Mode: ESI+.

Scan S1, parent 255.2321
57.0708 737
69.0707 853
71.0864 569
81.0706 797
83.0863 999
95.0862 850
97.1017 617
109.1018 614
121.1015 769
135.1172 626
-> The ion is C16H31O2+. Class: Fatty Acyls. Observed at 16.9 min.
Peak formulas, by exact mass: 57.0708 C4H9+ | 69.0707 C5H9+ | 71.0864 C5H11+ | 81.0706 C6H9+ | 83.0863 C6H11+ | 95.0862 C7H11+ | 97.1017 C7H13+ | 109.1018 C8H13+ | 121.1015 C9H13+ | 135.1172 C10H15+

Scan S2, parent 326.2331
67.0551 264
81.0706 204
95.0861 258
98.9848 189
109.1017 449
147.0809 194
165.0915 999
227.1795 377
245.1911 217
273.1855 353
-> Ion C18H32NO4+, likely [M+NH4]+ of C18H28O4; structure open. Observed at 16.9 min.
Peak formulas, by exact mass: 67.0551 C5H7+ | 81.0706 C6H9+ | 95.0861 C7H11+ | 109.1017 C8H13+ | 147.0809 C10H11O+ | 165.0915 C10H13O2+ | 227.1795 C17H23+ loss of CH9NO4 | 245.1911 C17H25O+ loss of CH7NO3 | 273.1855 C18H25O2+ loss of 2 H2O + NH3

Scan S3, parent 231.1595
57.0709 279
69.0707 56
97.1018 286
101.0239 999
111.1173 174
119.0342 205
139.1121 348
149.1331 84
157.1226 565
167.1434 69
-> Ion C12H23O4+, likely [M+H]+ of C12H22O4; structure open. Observed at 16.9 min.
Peak formulas, by exact mass: 57.0709 C4H9+ | 69.0707 C5H9+ | 97.1018 C7H13+ | 101.0239 C4H5O3+ | 111.1173 C8H15+ | 119.0342 C4H7O4+ | 139.1121 C9H15O+ loss of C3H8O3 | 149.1331 C11H17+ loss of CH6O4 | 157.1226 C9H17O2+ loss of C3H6O2 | 167.1434 C11H19O+ loss of CH2O2 + H2O
Ranked candidates for C12H22O4 [M+H]+: 34% Dibutyl succinate, CCCCOC(=O)CCC(=O)OCCCC | 9% Diisobutyl succinate, CC(C)COC(=O)CCC(=O)OCC(C)C | 3% bis(2-methylpropyl) 2-methylpropanedioate, CC(C)COC(=O)C(C)C(=O)OCC(C)C | 54% not listed

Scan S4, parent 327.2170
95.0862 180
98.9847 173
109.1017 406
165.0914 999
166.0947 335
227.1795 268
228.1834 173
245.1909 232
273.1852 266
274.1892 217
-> Ion C18H31O5+, likely [M+H]+ of C18H30O5; structure open. Observed at 17.0 min.
Peak formulas, by exact mass: 95.0862 C7H11+ | 109.1017 C8H13+ | 165.0914 C10H13O2+ | 227.1795 C17H23+ | 245.1909 C17H25O+ loss of CH6O4 | 273.1852 C18H25O2+ loss of 3 H2O

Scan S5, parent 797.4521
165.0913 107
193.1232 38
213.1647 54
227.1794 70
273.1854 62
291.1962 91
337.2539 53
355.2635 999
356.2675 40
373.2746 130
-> Not annotated. Observed at 17.0 min.

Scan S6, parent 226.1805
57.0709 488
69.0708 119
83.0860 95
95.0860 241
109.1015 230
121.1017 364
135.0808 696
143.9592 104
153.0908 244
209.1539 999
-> Ion C13H24NO2+, likely [M+NH4]+ of C13H20O2; structure open. Observed at 17.0 min.
Peak formulas, by exact mass: 57.0709 C4H9+ | 69.0708 C5H9+ | 83.0860 C6H11+ | 95.0860 C7H11+ | 109.1015 C8H13+ | 121.1017 C9H13+ | 153.0908 C9H13O2+ loss of C4H11N | 209.1539 C13H21O2+ loss of NH3

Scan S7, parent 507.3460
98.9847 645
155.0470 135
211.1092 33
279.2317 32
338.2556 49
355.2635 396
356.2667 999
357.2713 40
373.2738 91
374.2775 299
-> No confident match or formula. Observed at 17.0 min.

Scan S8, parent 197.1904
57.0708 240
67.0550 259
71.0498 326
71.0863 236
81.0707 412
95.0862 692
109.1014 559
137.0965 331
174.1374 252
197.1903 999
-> Ion C13H25O+, likely [M+H]+ of C13H24O; structure open. Observed at 17.0 min.
Peak formulas, by exact mass: 57.0708 C4H9+ | 67.0550 C5H7+ | 71.0498 C4H7O+ | 71.0863 C5H11+ | 81.0707 C6H9+ | 95.0862 C7H11+ | 109.1014 C8H13+ loss of C5H12O | 197.1903 C13H25O+ precursor

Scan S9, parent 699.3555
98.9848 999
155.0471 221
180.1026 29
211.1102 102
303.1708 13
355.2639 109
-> Unknown. Observed at 17.1 min.

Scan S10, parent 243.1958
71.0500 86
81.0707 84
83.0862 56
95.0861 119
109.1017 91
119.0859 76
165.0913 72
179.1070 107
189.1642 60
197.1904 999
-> The ion is C14H27O3+. Another ion of the same compound would help confirm this. Observed at 17.1 min.
Peak formulas, by exact mass: 71.0500 C4H7O+ | 81.0707 C6H9+ | 83.0862 C6H11+ | 95.0861 C7H11+ | 109.1017 C8H13+ | 119.0859 C9H11+ | 189.1642 C14H21+ loss of 3 H2O | 197.1904 C13H25O+ loss of CH2O2

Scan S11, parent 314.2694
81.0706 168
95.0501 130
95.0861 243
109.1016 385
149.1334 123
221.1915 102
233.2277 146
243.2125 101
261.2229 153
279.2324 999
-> Ion C18H36NO3+, likely [M+NH4]+ of C18H32O3; structure open. Observed at 17.2 min.
Peak formulas, by exact mass: 81.0706 C6H9+ | 95.0501 C6H7O+ | 95.0861 C7H11+ | 109.1016 C8H13+ | 149.1334 C11H17+ | 221.1915 C15H25O+ loss of C3H11NO2 | 233.2277 C17H29+ loss of CH7NO3 | 243.2125 C18H27+ loss of H9NO3 | 261.2229 C18H29O+ loss of 2 H2O + NH3 | 279.2324 C18H31O2+ loss of H2O + NH3

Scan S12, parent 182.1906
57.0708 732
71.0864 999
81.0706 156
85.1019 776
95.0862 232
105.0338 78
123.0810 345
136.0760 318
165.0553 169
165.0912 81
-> The ion is C12H24N+. Observed at 17.2 min.
Peak formulas, by exact mass: 57.0708 C4H9+ | 71.0864 C5H11+ | 81.0706 C6H9+ | 85.1019 C6H13+ loss of C6H11N | 95.0862 C7H11+ loss of C5H13N

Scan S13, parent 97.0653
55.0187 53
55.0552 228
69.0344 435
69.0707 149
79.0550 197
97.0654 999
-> The ion is C6H9O+. Observed at 17.3 min.
Peak formulas, by exact mass: 55.0187 C3H3O+ loss of C3H6 | 55.0552 C4H7+ loss of C2H2O | 69.0344 C4H5O+ loss of C2H4 | 69.0707 C5H9+ loss of CO | 79.0550 C6H7+ loss of H2O | 97.0654 C6H9O+ precursor

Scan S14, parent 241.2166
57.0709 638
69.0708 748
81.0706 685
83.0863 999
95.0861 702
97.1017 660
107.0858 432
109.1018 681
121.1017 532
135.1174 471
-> The ion is C15H29O2+. Observed at 17.4 min.
Peak formulas, by exact mass: 57.0709 C4H9+ | 69.0708 C5H9+ | 81.0706 C6H9+ | 83.0863 C6H11+ | 95.0861 C7H11+ | 97.1017 C7H13+ | 107.0858 C8H11+ | 109.1018 C8H13+ | 121.1017 C9H13+

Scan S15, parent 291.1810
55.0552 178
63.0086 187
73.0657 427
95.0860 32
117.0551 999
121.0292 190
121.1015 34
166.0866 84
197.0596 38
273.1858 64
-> Ion C14H27O6+, likely [M+H]+ of C14H26O6; structure open. Observed at 17.5 min.
Peak formulas, by exact mass: 55.0552 C4H7+ | 63.0086 CH3O3+ | 73.0657 C4H9O+ | 117.0551 C5H9O3+ | 121.0292 C7H5O2+
Ranked candidates for C14H26O6 [M+H]+: 8% CC(OC(=O)OC(C)(C)C)C(C)OC(=O)OC(C)(C)C | 4% CC(C)COC(=O)OC(C)C(C)OC(=O)OCC(C)C | 4% butan-2-yl 3-butan-2-yloxycarbonyloxybutan-2-yl carbonate, CCC(C)OC(=O)OC(C)C(C)OC(=O)OC(C)CC | 84% not listed

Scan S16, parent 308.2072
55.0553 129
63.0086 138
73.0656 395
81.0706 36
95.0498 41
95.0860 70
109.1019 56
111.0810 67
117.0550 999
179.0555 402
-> Ion C14H30NO6+, likely [M+NH4]+ of C14H26O6; structure open. Observed at 17.5 min.
Peak formulas, by exact mass: 55.0553 C4H7+ | 63.0086 CH3O3+ | 73.0656 C4H9O+ | 95.0498 C6H7O+ | 95.0860 C7H11+ | 109.1019 C8H13+ | 111.0810 C7H11O+ | 117.0550 C5H9O3+ | 179.0555 C6H11O6+
Ranked candidates for C14H26O6 [M+NH4]+: 11% CC(OC(=O)OC(C)(C)C)C(C)OC(=O)OC(C)(C)C | 8% CC(C)(C)OC(=O)OCCCCOC(=O)OC(C)(C)C (in silico) | 4% butan-2-yl 3-butan-2-yloxycarbonyloxybutan-2-yl carbonate, CCC(C)OC(=O)OC(C)C(C)OC(=O)OC(C)CC | 77% not listed

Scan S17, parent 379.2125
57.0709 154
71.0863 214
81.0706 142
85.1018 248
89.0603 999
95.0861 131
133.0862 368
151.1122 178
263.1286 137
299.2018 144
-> The ion is C21H31O6+. Another ion of the same compound would help confirm this. Observed at 17.5 min.
Peak formulas, by exact mass: 57.0709 C4H9+ | 71.0863 C5H11+ | 81.0706 C6H9+ | 85.1018 C6H13+ | 95.0861 C7H11+ | 151.1122 C10H15O+ | 263.1286 C15H19O4+ | 299.2018 C20H27O2+ loss of CH4O4

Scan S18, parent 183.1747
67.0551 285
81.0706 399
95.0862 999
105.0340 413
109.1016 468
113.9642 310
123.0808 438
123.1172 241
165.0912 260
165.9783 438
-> Ion C12H23O+, likely [M+H]+ of C12H22O; structure open. Observed at 17.6 min.
Peak formulas, by exact mass: 67.0551 C5H7+ | 81.0706 C6H9+ | 95.0862 C7H11+ loss of C5H12O | 109.1016 C8H13+ loss of C4H10O | 123.1172 C9H15+ loss of C3H8O

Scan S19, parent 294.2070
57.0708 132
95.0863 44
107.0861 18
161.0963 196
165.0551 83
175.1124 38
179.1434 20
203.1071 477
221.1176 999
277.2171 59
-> The ion is C17H28NO3+. Class: Benzene and substituted derivatives. Observed at 17.6 min.
Peak formulas, by exact mass: 57.0708 C4H9+ | 95.0863 C7H11+ | 161.0963 C11H13O+ | 165.0551 C9H9O3+ | 221.1176 C13H17O3+ loss of C4H11N

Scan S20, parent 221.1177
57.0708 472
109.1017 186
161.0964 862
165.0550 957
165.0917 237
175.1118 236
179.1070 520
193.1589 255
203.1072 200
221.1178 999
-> The ion is C13H17O3+. Observed at 17.6 min.
Peak formulas, by exact mass: 57.0708 C4H9+ | 109.1017 C8H13+ | 161.0964 C11H13O+ loss of C2H4O2 | 165.0550 C9H9O3+ loss of C4H8 | 165.0917 C10H13O2+ loss of C3H4O | 175.1118 C12H15O+ loss of CH2O2 | 179.1070 C11H15O2+ loss of C2H2O | 203.1072 C13H15O2+ loss of H2O | 221.1178 C13H17O3+ precursor

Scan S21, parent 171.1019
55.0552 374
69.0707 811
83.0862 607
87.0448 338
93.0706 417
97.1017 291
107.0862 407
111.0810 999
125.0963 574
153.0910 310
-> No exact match. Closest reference: 6-[(2Z)-pent-2-en-1-yl]oxan-2-one, CCC=CCC1CCCC(=O)O1 ([M+H]+ 169.1223), shifted by +1.9793 (+O -CH2). So [M+H]+ of C9H14O3. The link is tentative. Observed at 17.6 min.
Peak formulas, by exact mass: 55.0552 C4H7+ | 69.0707 C5H9+ | 83.0862 C6H11+ loss of C3H4O3 | 87.0448 C4H7O2+ loss of C5H8O | 93.0706 C7H9+ loss of C2H6O3 | 97.1017 C7H13+ loss of C2H2O3 | 107.0862 C8H11+ loss of CH2O2 + H2O | 111.0810 C7H11O+ loss of C2H4O2 | 125.0963 C8H13O+ loss of CH2O2 | 153.0910 C9H13O2+ loss of H2O

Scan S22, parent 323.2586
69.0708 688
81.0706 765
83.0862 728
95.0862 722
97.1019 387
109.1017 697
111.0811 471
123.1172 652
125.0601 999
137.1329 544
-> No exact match. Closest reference: FA 18:1 ([M+H-H2O]+ 265.2526), shifted by +58.0055 (+C2H2O2). Ion formula C20H35O3+. The formula is firmer than the structure. Observed at 17.7 min.
Peak formulas, by exact mass: 69.0708 C5H9+ | 81.0706 C6H9+ | 83.0862 C6H11+ | 95.0862 C7H11+ | 97.1019 C7H13+ | 109.1017 C8H13+ | 111.0811 C7H11O+ | 123.1172 C9H15+ | 125.0601 C7H9O2+ | 137.1329 C10H17+

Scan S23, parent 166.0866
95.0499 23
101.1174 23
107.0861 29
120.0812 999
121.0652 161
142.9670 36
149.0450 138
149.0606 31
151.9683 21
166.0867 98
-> The ion is C9H12NO2+. Observed at 17.7 min.
Peak formulas, by exact mass: 120.0812 C8H10N+ loss of CH2O2 | 121.0652 C8H9O+ loss of CH3NO | 166.0867 C9H12NO2+ precursor
Ranked candidates: 30% Cinnamic acid, O=C(O)C=Cc1ccccc1 as [M+NH4]+ | 3% Phenylalanine, NC(Cc1ccccc1)C(=O)O as [M+H]+ | 67% not listed

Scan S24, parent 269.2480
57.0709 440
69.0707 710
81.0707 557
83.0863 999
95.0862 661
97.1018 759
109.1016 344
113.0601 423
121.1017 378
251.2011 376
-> The ion is C17H33O2+. Observed at 17.8 min.
Peak formulas, by exact mass: 57.0709 C4H9+ | 69.0707 C5H9+ | 81.0707 C6H9+ | 83.0863 C6H11+ | 95.0862 C7H11+ | 97.1018 C7H13+ | 109.1016 C8H13+ | 113.0601 C6H9O2+ | 121.1017 C9H13+

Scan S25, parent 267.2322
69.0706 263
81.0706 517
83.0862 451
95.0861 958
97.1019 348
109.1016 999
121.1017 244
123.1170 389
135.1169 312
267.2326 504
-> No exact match. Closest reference: FA 18:1 ([M+H]+ 283.2632), shifted by -16.0313 (-CH4). Likely C17H30O2, observed as [M+H]+. Treat the relationship as a lead only. Observed at 17.8 min.
Peak formulas, by exact mass: 69.0706 C5H9+ | 81.0706 C6H9+ | 83.0862 C6H11+ | 95.0861 C7H11+ | 97.1019 C7H13+ | 109.1016 C8H13+ | 121.1017 C9H13+ | 123.1170 C9H15+ | 135.1169 C10H15+ | 267.2326 C17H31O2+ precursor

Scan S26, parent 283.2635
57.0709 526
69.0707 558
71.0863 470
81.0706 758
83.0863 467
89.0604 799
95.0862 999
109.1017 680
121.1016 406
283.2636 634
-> The ion is C18H35O2+. Observed at 17.8 min.
Peak formulas, by exact mass: 57.0709 C4H9+ | 69.0707 C5H9+ | 71.0863 C5H11+ | 81.0706 C6H9+ | 83.0863 C6H11+ | 95.0862 C7H11+ | 109.1017 C8H13+ | 121.1016 C9H13+ | 283.2636 C18H35O2+ precursor

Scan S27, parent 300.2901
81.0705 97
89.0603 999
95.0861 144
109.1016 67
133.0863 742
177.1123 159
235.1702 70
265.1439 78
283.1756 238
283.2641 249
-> The ion is C18H38NO2+. Observed at 17.9 min.
Peak formulas, by exact mass: 81.0705 C6H9+ | 95.0861 C7H11+ | 109.1016 C8H13+ | 283.2641 C18H35O2+ loss of NH3

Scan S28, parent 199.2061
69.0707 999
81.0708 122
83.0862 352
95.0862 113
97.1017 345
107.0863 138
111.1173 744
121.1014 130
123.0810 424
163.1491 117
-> Ion C13H27O+, likely [M+H]+ of C13H26O; structure open. Observed at 18.1 min.
Peak formulas, by exact mass: 69.0707 C5H9+ | 81.0708 C6H9+ | 83.0862 C6H11+ | 95.0862 C7H11+ | 97.1017 C7H13+ | 111.1173 C8H15+ loss of C5H12O

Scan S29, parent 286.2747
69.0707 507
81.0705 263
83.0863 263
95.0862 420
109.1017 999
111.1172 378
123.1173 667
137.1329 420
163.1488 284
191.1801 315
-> Ion C17H36NO2+, likely [M+NH4]+ of C17H32O2; structure open. Observed at 18.1 min.
Peak formulas, by exact mass: 69.0707 C5H9+ | 81.0705 C6H9+ | 83.0863 C6H11+ | 95.0862 C7H11+ | 109.1017 C8H13+ | 111.1172 C8H15+ | 123.1173 C9H15+ | 137.1329 C10H17+ | 191.1801 C14H23+ loss of C3H13NO2

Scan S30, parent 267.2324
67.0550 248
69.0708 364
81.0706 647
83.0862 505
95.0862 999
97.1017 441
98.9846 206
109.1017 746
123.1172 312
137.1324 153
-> The ion is C17H31O2+. Observed at 18.2 min.
Peak formulas, by exact mass: 67.0550 C5H7+ | 69.0708 C5H9+ | 81.0706 C6H9+ | 83.0862 C6H11+ | 95.0862 C7H11+ | 97.1017 C7H13+ | 109.1017 C8H13+ | 123.1172 C9H15+ | 137.1324 C10H17+

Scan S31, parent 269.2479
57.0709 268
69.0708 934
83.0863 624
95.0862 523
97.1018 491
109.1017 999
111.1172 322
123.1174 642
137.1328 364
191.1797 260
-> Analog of FA 16:1; mass difference +14.0157, +CH2. So [M+H]+ of C17H32O2. Reads as one more CH2 (methylated form or homolog). The link is tentative. Observed at 18.2 min.
Peak formulas, by exact mass: 57.0709 C4H9+ | 69.0708 C5H9+ | 83.0863 C6H11+ | 95.0862 C7H11+ | 97.1018 C7H13+ | 109.1017 C8H13+ | 111.1172 C8H15+ | 123.1174 C9H15+ | 137.1328 C10H17+ | 191.1797 C14H23+ loss of C3H10O2

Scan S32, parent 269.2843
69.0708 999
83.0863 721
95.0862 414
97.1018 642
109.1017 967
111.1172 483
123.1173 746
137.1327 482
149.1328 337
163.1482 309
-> Ion C18H37O+, likely [M+H]+ of C18H36O; structure open. Observed at 18.2 min.
Peak formulas, by exact mass: 69.0708 C5H9+ | 83.0863 C6H11+ | 95.0862 C7H11+ | 97.1018 C7H13+ | 109.1017 C8H13+ | 111.1172 C8H15+ | 123.1173 C9H15+ | 137.1327 C10H17+

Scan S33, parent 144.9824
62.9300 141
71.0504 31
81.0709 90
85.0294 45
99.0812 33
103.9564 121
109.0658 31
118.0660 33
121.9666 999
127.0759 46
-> Unassigned. Observed at 18.3 min.

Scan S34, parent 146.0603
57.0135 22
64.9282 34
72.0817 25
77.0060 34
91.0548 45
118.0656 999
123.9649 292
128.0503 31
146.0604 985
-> The ion is C9H8NO+. Observed at 18.3 min.
Peak formulas, by exact mass: 91.0548 C7H7+ loss of C2HNO | 118.0656 C8H8N+ loss of CO | 146.0604 C9H8NO+ precursor

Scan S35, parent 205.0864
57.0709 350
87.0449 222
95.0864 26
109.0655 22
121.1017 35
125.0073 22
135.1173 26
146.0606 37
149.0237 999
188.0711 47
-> The ion is C12H13O3+. Observed at 18.3 min.
Peak formulas, by exact mass: 57.0709 C4H9+ | 87.0449 C4H7O2+ | 149.0237 C8H5O3+ loss of C4H8

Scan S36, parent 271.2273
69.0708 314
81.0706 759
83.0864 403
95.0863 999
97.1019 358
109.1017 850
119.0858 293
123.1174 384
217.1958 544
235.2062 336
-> Level 3: related to the [M+H]+ ion of 8-hydroxy-8-(3-octyloxiran-2-yl)octanoic acid, CCCCCCCCC1OC1C(O)CCCCCCC(=O)O, with -C2H4O (-44.0262 Da). Formula C16H30O3, [M+H]+. The link is tentative. Observed at 18.4 min.
Peak formulas, by exact mass: 69.0708 C5H9+ | 81.0706 C6H9+ | 83.0864 C6H11+ | 95.0863 C7H11+ | 97.1019 C7H13+ | 109.1017 C8H13+ | 123.1174 C9H15+ | 217.1958 C16H25+ loss of 3 H2O | 235.2062 C16H27O+ loss of 2 H2O

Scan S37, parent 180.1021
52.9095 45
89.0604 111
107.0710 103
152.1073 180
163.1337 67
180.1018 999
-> Ion C10H14NO2+, likely [M+H]+ of C10H13NO2; structure open. Observed at 18.4 min.
Peak formulas, by exact mass: 152.1073 C9H14NO+ loss of CO | 180.1018 C10H14NO2+ precursor
Ranked candidates for C10H13NO2 [M+H]+: 48% fusaric acid, CCCCc1ccc(C(=O)O)nc1 | 6% 3,4-diethyl-1H-pyrrole-2,5-dicarbaldehyde, CCc1c(C=O)[nH]c(C=O)c1CC | 6% 3-methyl-4-propyl-1H-pyrrole-2,5-dicarbaldehyde, CCCc1c(C=O)[nH]c(C=O)c1C | 40% not listed

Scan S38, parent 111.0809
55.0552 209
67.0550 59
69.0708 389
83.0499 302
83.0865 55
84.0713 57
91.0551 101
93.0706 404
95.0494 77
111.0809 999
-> The ion is C7H11O+. Observed at 18.4 min.
Peak formulas, by exact mass: 55.0552 C4H7+ loss of C3H4O | 67.0550 C5H7+ loss of C2H4O | 69.0708 C5H9+ loss of C2H2O | 83.0499 C5H7O+ loss of C2H4 | 83.0865 C6H11+ loss of CO | 93.0706 C7H9+ loss of H2O | 95.0494 C6H7O+ loss of CH4 | 111.0809 C7H11O+ precursor

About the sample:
Organism: Mus musculus
Mass spectrometer: Q-Exactive
Study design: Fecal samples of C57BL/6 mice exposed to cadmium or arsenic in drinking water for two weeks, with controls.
Material: feces
Strain: C57BL/6
Time: 2 weeks exposure
Medium: drinking water
Method: nanoLC Q-Exactive positive DDA
Data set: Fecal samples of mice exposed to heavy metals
